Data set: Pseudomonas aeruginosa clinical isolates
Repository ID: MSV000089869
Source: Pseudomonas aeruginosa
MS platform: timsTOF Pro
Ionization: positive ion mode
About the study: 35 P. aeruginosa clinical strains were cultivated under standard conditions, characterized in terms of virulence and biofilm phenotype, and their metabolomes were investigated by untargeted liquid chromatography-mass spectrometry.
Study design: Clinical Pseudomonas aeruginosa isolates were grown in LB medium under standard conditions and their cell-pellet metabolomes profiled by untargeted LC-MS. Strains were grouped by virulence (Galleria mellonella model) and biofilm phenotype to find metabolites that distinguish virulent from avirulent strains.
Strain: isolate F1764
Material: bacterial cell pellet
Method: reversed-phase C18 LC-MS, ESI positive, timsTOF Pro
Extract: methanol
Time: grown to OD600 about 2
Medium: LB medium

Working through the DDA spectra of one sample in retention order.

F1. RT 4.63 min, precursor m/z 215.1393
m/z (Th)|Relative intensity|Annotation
116.071|100|C5H10NO2+ from *N1CCCC1C(=O)O
72.080|87|C4H10N+ valine immonium
70.064|61|C4H8N+ pyrrolinium (proline/pyrrolidine immonium)
55.054|15|C4H7+
57.058|6|
73.083|5|
71.069|4|
84.079|3|
117.074|3|
86.097|3|C5H12N+
185.928|2|
102.054|2|
127.088|2|
147.073|2|
152.072|2|C8H10NO2+
168.956|2|
155.085|2|
88.991|2|
83.060|2|
196.949|2|
56.049|1|
85.038|1|
112.078|1|
83.050|1|
98.060|1|
171.086|1|
215.141|1|precursor
96.080|1|
129.103|1|C6H13N2O+
170.087|1|
55.923|1|
105.043|1|
169.070|1|
83.084|1|
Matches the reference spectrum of Valylproline. Formula C10H18N2O3, ion [M+H]+, structure CC(C)C(N)C(=O)N1CCCC1C(=O)O. Compound class: Organic acids and derivatives / Carboxylic acids and derivatives.

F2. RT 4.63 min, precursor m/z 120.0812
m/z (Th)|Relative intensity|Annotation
103.054|100|C8H7+
78.984|42|
120.081|27|precursor
77.038|20|C6H5+
51.022|15|
91.056|14|
93.069|14|C7H9+
60.975|10|
65.038|8|C5H5+
96.996|5|
104.063|4|
55.936|4|
71.976|4|
80.049|3|
61.972|3|
89.978|3|
102.047|2|
92.053|2|
105.046|2|
The ion is C8H10N+. Possibly formed in the source. (p = 1.00)

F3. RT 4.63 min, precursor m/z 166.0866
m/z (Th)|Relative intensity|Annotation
120.081|100|C8H10N+ phenylalanine immonium
103.055|28|C8H7+
77.038|22|C6H5+ phenyl
105.044|11|
91.054|8|C7H7+ benzyl/tropylium
121.085|7|
107.050|5|C7H7O+
93.070|4|
84.959|3|
104.059|2|
53.038|2|
131.049|2|
119.075|1|
51.022|1|
C9H11NO2, seen as [M+H]+; assigned to Phenylalanine, NC(Cc1ccccc1)C(=O)O. Likely class: Carboxylic acids and derivatives. (p = 0.93).
Structure candidates for C9H11NO2 [M+H]+, most likely first: Phenylalanine, NC(Cc1ccccc1)C(=O)O 93% | something else 7%

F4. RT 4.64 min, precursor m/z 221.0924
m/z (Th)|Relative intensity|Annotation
130.065|100|C9H8N+
158.060|82|C10H8NO+
175.086|60|C10H11N2O+
103.054|36|C8H7+
107.049|28|C7H7O+
133.047|24|
104.048|24|
132.045|24|C8H6NO+
77.039|21|C6H5+
157.076|18|C10H9N2+
55.054|15|C4H7+
86.097|12|
102.036|11|
120.083|11|
204.063|9|
90.049|9|
128.051|9|
158.080|8|
167.121|8|
94.044|8|
147.090|8|
201.930|8|
129.044|7|C8H5N2+
70.065|7|C4H8N+
84.080|7|
92.061|7|
105.046|7|C6H5N2+
160.045|7|
176.091|6|
176.070|6|C10H10NO2+
80.051|6|
146.060|6|C9H8NO+
89.038|6|C7H5+
131.069|6|
175.175|6|
173.096|5|
The ion is C11H13N2O3+. (p = 0.93).
Structure candidates for C11H12N2O3 [M+H]+, most likely first: 2-hydroxy-tryptophan, NC(Cc1c(O)[nH]c2ccccc12)C(=O)O 14% | Oxindolylalanine, NC(CC1C(=O)Nc2ccccc21)C(=O)O 5% | NC(=O)C1CCC(=O)c2cccc(O)c2N1 5% | something else 76%

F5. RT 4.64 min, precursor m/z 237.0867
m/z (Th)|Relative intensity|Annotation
146.060|100|C9H8NO+
70.065|52|C4H8N+
136.077|48|C8H10NO+
91.055|37|C7H7+
118.066|29|C8H8N+
174.055|28|C10H8NO2+
132.043|22|C8H6NO+
94.067|21|
117.058|19|
120.043|17|
150.054|12|
104.049|11|C7H6N+
148.042|10|
77.038|10|
147.063|9|
71.069|9|
192.064|8|
160.078|8|
86.096|7|
146.096|7|
130.065|7|C9H8N+
99.010|6|
120.954|6|
128.049|6|
53.002|6|
90.049|6|
129.104|6|
121.048|5|
129.066|5|
149.106|5|
72.081|5|
65.037|5|
71.012|5|C3H3O2+
170.083|5|
170.138|5|
69.070|5|
[M+H]+ of C11H12N2O4. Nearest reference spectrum Formylkynurenine, NC(CC(=O)c1ccccc1NC=O)C(=O)O; the fit is partial, so an isomer is as likely.
